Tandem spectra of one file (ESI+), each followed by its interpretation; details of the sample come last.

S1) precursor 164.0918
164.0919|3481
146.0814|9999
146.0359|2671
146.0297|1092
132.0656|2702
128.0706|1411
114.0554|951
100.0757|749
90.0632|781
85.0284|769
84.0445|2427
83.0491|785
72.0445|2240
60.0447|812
Likely formula C6H13NO4 ([M+H]+, ion C6H14NO4+). (p = 0.94). It comes off at 143 s.
Peaks: 164.0919 = C6H14NO4+ precursor; 146.0814 = C6H12NO3+ loss of H2O; 132.0656 = C5H10NO3+ loss of CH4O; 128.0706 = C6H10NO2+ loss of 2 H2O; 114.0554 = C5H8NO2+ loss of CH6O2; 100.0757 = C5H10NO+ loss of CH2O2 + H2O; 85.0284 = C4H5O2+ loss of C2H9NO2; 84.0445 = C4H6NO+ loss of C2H8O3; 83.0491 = C5H7O+ loss of CH7NO3; 72.0445 = C3H6NO+ loss of C3H8O3; 60.0447 = C2H6NO+ loss of C4H8O3

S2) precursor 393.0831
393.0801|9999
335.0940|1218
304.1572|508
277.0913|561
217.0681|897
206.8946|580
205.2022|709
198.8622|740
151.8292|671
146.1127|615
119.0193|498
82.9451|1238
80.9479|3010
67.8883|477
No annotation. It comes off at 156 s.

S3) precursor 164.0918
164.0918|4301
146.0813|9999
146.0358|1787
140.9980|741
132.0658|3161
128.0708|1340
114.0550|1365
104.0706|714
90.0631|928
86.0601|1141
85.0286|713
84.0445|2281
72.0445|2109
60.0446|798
Likely formula C6H13NO4 ([M+H]+, ion C6H14NO4+). (p = 0.95). It comes off at 165 s.
Peaks: 164.0918 = C6H14NO4+ precursor; 146.0813 = C6H12NO3+ loss of H2O; 132.0658 = C5H10NO3+ loss of CH4O; 128.0708 = C6H10NO2+ loss of 2 H2O; 114.0550 = C5H8NO2+ loss of CH6O2; 104.0706 = C4H10NO2+ loss of C2H4O2; 86.0601 = C4H8NO+ loss of C2H6O3; 85.0286 = C4H5O2+ loss of C2H9NO2; 84.0445 = C4H6NO+ loss of C2H8O3; 72.0445 = C3H6NO+ loss of C3H8O3; 60.0446 = C2H6NO+ loss of C4H8O3

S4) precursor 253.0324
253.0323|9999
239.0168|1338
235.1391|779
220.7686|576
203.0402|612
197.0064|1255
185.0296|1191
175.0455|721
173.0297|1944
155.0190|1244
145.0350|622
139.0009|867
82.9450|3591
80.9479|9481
Unassigned. It comes off at 191 s.

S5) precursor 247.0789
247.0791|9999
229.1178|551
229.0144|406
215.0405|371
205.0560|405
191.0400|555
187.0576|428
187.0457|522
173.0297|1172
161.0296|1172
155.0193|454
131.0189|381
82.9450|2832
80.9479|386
No confident match or formula. It comes off at 202 s.

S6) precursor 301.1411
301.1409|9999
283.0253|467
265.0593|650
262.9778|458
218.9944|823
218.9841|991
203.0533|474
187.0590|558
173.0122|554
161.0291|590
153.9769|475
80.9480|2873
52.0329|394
No confident match or formula. It comes off at 230 s.

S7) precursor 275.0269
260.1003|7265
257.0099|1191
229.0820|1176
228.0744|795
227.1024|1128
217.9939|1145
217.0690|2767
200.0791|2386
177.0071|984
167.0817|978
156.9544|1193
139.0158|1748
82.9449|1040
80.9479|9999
Unknown. It comes off at 252 s.

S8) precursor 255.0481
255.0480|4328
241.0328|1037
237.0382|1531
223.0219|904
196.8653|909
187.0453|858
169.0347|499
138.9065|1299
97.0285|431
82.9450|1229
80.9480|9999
Unknown. It comes off at 295 s.

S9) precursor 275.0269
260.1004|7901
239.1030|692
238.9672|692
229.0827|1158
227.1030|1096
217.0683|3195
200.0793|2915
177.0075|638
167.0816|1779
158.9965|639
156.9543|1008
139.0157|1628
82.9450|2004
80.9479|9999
Unassigned. It comes off at 336 s.

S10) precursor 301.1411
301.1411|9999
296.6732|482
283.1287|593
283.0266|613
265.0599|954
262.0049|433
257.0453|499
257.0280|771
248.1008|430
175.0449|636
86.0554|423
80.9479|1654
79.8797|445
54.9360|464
Unknown. It comes off at 356 s.

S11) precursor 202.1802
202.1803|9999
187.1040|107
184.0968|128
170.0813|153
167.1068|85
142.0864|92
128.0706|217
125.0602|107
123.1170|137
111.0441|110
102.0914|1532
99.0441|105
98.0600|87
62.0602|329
Composition C11H24NO2+; not identified further. This ion alone may not settle the call. (p = 0.90). It comes off at 356 s.
Peaks: 202.1803 = C11H24NO2+ precursor; 123.1170 = C9H15+ loss of C2H9NO2; 99.0441 = C5H7O2+ loss of C6H17N

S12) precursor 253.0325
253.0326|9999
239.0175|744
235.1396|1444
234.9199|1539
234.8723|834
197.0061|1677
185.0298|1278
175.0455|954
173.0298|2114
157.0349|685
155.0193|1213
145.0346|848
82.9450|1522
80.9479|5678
Not annotated. It comes off at 358 s.

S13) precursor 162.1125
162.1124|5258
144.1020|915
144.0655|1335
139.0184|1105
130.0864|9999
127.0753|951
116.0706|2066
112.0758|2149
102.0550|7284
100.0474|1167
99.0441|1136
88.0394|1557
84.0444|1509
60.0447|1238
Composition C7H16NO3+; not identified further. (p = 1.00). It comes off at 381 s.
Peaks: 162.1124 = C7H16NO3+ precursor; 144.1020 = C7H14NO2+ loss of H2O; 130.0864 = C6H12NO2+ loss of CH4O; 127.0753 = C7H11O2+ loss of H2O + NH3; 116.0706 = C5H10NO2+ loss of C2H6O; 112.0758 = C6H10NO+ loss of CH6O2; 102.0550 = C4H8NO2+ loss of C3H8O; 99.0441 = C5H7O2+ loss of C2H9NO; 88.0394 = C3H6NO2+ loss of C4H10O; 84.0444 = C4H6NO+ loss of C3H10O2; 60.0447 = C2H6NO+ loss of C5H10O2

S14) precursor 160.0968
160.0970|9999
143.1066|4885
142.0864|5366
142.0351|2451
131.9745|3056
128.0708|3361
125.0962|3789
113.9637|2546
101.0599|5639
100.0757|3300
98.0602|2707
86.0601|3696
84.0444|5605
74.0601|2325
Composition C7H14NO3+; not identified further. May be an in-source fragment. (p = 1.00). It comes off at 390 s.
Peaks: 160.0970 = C7H14NO3+ precursor; 142.0864 = C7H12NO2+ loss of H2O; 128.0708 = C6H10NO2+ loss of CH4O; 101.0599 = C5H9O2+ loss of C2H5NO; 100.0757 = C5H10NO+ loss of C2H4O2; 98.0602 = C5H8NO+ loss of C2H6O2; 86.0601 = C4H8NO+ loss of C3H6O2; 84.0444 = C4H6NO+ loss of C3H8O2; 74.0601 = C3H8NO+ loss of C4H6O2

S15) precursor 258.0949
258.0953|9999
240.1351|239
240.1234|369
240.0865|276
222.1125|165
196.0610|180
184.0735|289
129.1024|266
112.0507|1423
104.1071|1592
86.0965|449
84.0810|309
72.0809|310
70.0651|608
Composition C9H17NNaO6+; not identified further. This ion alone may not settle the call. (p = 0.94). It comes off at 393 s.
Peaks: 258.0953 = C9H17NNaO6+ precursor; 184.0735 = C9H12O4+•; 104.1071 = C5H14NO+ loss of C4H3NaO5; 86.0965 = C5H12N+ loss of C4H5NaO6; 84.0810 = C5H10N+ loss of C4H7NaO6; 72.0809 = C4H10N+ loss of C5H7NaO6; 70.0651 = C4H8N+ loss of C5H9NaO6

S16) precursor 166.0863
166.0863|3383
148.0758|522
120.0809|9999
C9H11NO2, seen as [M+H]+. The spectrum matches Phenylalanine, NC(Cc1ccccc1)C(=O)O (MSI level 2). Compound class: Organic acids and derivatives > Carboxylic acids and derivatives. It comes off at 394 s.
Peaks: 166.0863 = C9H12NO2+ precursor; 120.0809 = C8H10N+ loss of CH2O2

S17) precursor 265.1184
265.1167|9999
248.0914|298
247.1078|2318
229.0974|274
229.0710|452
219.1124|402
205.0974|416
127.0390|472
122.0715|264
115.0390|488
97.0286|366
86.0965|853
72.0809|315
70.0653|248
No confident match or formula. It comes off at 404 s.

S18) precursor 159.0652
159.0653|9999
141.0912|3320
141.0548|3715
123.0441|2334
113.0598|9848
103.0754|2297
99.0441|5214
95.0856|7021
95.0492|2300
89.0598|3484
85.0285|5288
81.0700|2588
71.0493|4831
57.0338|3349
Composition C7H11O4+; not identified further. (p = 1.00). It comes off at 410 s.
Peaks: 159.0653 = C7H11O4+ precursor; 141.0548 = C7H9O3+ loss of H2O; 123.0441 = C7H7O2+ loss of 2 H2O; 113.0598 = C6H9O2+ loss of CH2O2; 103.0754 = C5H11O2+ loss of C2O2; 99.0441 = C5H7O2+ loss of C2H4O2; 95.0492 = C6H7O+ loss of CH2O2 + H2O; 89.0598 = C4H9O2+ loss of C3H2O2; 85.0285 = C4H5O2+ loss of C3H6O2; 81.0700 = C6H9+ loss of CH2O4; 71.0493 = C4H7O+ loss of C3H4O3; 57.0338 = C3H5O+ loss of C4H6O3

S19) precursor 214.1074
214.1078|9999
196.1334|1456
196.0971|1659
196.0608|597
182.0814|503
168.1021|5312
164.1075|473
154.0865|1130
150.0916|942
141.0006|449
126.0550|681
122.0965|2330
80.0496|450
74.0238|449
Composition C10H16NO4+; not identified further. (p = 1.00). It comes off at 414 s.
Peaks: 214.1078 = C10H16NO4+ precursor; 196.0971 = C10H14NO3+ loss of H2O; 182.0814 = C9H12NO3+ loss of CH4O; 168.1021 = C9H14NO2+ loss of CH2O2; 154.0865 = C8H12NO2+ loss of C2H4O2; 150.0916 = C9H12NO+ loss of CH2O2 + H2O; 126.0550 = C6H8NO2+ loss of C4H8O2; 122.0965 = C8H12N+ loss of C2H4O4; 80.0496 = C5H6N+ loss of C5H10O4; 74.0238 = C2H4NO2+ loss of C8H12O2

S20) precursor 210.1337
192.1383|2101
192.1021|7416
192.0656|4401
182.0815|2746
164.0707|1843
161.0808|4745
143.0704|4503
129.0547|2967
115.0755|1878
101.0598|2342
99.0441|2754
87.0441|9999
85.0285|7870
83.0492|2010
Likely formula C8H16O5 ([M+NH4]+, ion C8H20NO5+). Likely class: Organooxygen compounds. (p = 0.95). It comes off at 416 s.
Peaks: 161.0808 = C7H13O4+ loss of CH7NO; 143.0704 = C7H11O3+ loss of CH9NO2; 129.0547 = C6H9O3+ loss of C2H11NO2; 115.0755 = C6H11O2+ loss of C2H9NO3; 101.0598 = C5H9O2+ loss of C3H11NO3; 99.0441 = C5H7O2+ loss of C3H13NO3; 87.0441 = C4H7O2+ loss of C4H13NO3; 85.0285 = C4H5O2+ loss of C4H15NO3; 83.0492 = C5H7O+ loss of C3H13NO4

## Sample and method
Source given for the study: environmental samples
Study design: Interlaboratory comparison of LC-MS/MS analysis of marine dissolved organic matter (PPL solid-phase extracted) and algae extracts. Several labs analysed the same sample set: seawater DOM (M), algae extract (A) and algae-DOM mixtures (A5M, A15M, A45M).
Sample: extract: PPL solid-phase extraction; material: algae extract 5% in marine DOM; method: laboratory 24
Data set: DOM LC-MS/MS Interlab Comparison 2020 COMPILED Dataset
